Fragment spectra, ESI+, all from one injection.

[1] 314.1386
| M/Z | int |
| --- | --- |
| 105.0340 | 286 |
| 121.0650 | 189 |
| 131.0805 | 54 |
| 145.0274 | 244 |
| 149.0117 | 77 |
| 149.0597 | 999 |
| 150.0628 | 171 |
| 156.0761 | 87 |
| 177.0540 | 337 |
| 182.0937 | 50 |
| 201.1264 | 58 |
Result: Ion formula C18H20NO4+; adduct and structure open. tR 4.5 min.
Fragment ions: 201.1264 C14H17O+; 177.0540 C10H9O3+; 149.0597 C9H9O2+; 145.0274 C9H5O2+; 121.0650 C8H9O+; 105.0340 C7H5O+

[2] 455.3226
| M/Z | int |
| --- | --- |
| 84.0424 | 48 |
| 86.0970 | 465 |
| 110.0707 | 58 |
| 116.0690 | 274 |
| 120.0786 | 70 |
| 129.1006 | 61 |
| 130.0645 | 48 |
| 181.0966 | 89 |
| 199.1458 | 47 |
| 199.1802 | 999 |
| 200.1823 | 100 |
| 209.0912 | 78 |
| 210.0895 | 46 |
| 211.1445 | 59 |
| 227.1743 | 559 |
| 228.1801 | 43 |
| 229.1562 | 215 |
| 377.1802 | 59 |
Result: C23H43N4O5+; most likely C23H42N4O5 as [M+H]+. No structure assigned. tR 4.2 min.
Fragment ions: 229.1562 C14H19N3+•; 227.1743 C12H23N2O2+; 211.1445 C11H19N2O2+; 209.0912 C10H13N2O3+; 199.1802 C11H23N2O+; 181.0966 C9H13N2O2+; 130.0645 C9H8N+; 110.0707 C5H8N3+; 86.0970 C5H12N+

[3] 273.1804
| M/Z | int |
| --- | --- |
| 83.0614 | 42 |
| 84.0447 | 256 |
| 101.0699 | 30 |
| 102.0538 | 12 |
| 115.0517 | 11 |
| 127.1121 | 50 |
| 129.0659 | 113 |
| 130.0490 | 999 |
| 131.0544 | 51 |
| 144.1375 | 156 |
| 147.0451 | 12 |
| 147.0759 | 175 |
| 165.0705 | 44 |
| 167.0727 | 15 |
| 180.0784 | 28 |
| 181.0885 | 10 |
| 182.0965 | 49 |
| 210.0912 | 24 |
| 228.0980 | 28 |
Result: Level 2: C13H24N2O4 | [M+H]+ | CCCCCCCC(=O)NC(CCC(N)=O)C(=O)O Stereochemistry is not determined. tR 4.5 min.
Fragment ions: 147.0759 C5H11N2O3+ (*NC(CCC(N)=O)C(=O)O); 144.1375 C8H18NO+ (*NC(=O)CCCCCCC); 130.0490 C5H8NO3+ (*C(CCC(N)=O)C(=O)O); 129.0659 C5H9N2O2+; 127.1121 C8H15O+ (*C(=O)CCCCCCC); 102.0538 C4H8NO2+; 101.0699 C4H9N2O+; 84.0447 C4H6NO+

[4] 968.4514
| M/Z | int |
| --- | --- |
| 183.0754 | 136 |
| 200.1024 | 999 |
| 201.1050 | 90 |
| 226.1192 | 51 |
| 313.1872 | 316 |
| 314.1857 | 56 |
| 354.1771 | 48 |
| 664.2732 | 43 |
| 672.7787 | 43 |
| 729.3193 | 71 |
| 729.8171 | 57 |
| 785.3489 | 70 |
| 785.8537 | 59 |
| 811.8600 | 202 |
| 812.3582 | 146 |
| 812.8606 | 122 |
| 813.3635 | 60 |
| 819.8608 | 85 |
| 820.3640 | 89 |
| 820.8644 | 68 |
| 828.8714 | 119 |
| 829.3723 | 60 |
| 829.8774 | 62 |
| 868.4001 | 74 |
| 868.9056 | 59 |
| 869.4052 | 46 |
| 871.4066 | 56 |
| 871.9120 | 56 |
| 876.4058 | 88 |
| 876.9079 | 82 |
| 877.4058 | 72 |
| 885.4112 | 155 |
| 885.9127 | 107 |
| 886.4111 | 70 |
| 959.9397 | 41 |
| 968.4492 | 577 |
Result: Unknown. tR 4.2 min.

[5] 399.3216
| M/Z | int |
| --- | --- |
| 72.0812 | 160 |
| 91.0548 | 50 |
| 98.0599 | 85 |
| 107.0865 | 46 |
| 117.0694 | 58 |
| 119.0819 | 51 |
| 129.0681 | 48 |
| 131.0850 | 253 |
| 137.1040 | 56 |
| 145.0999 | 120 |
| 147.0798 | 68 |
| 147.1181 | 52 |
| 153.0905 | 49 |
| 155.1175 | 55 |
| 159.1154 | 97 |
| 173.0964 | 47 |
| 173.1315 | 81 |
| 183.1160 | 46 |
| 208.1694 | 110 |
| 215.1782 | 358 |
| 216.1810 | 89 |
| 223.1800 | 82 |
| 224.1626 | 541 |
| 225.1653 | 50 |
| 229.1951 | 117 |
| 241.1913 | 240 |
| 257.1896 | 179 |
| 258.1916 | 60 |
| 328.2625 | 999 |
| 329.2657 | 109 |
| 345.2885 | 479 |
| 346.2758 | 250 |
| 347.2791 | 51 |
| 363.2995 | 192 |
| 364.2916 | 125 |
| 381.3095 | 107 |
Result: C22H43N2O4+; most likely C22H42N2O4 as [M+H]+. No structure assigned. tR 4.5 min.
Fragment ions: 381.3095 C22H41N2O3+ (loss of H2O); 363.2995 C22H39N2O2+ (loss of 2 H2O); 345.2885 C22H37N2O+ (loss of 3 H2O); 328.2625 C22H34NO+ (loss of H9NO3); 241.1913 C13H25N2O2+; 224.1626 C13H22NO2+; 223.1800 C13H23N2O+; 215.1782 C16H23+; 208.1694 C13H22NO+; 183.1160 C14H15+; 173.1315 C13H17+; 173.0964 C12H13O+; 159.1154 C12H15+; 155.1175 C8H15N2O+; 153.0905 C9H13O2+; 147.0798 C10H11O+; 145.0999 C11H13+; 131.0850 C10H11+; 119.0819 C4H11N2O2+; 117.0694 C9H9+; 98.0599 C5H8NO+; 91.0548 C7H7+; 72.0812 C4H10N+

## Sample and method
Source given for the study: food metagenome
Instrument: maXis
Preparation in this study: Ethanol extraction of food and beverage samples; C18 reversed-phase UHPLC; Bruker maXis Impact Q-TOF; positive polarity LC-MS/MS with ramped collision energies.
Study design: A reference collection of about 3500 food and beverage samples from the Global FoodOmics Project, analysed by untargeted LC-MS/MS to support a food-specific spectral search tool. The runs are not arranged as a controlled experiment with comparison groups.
Material: food and beverage
Extract: ethanol
Method: C18 RP-UHPLC, Bruker maXis Impact Q-TOF, positive mode LC-MS/MS
Title: Global Foodomics dataset 3500
Repository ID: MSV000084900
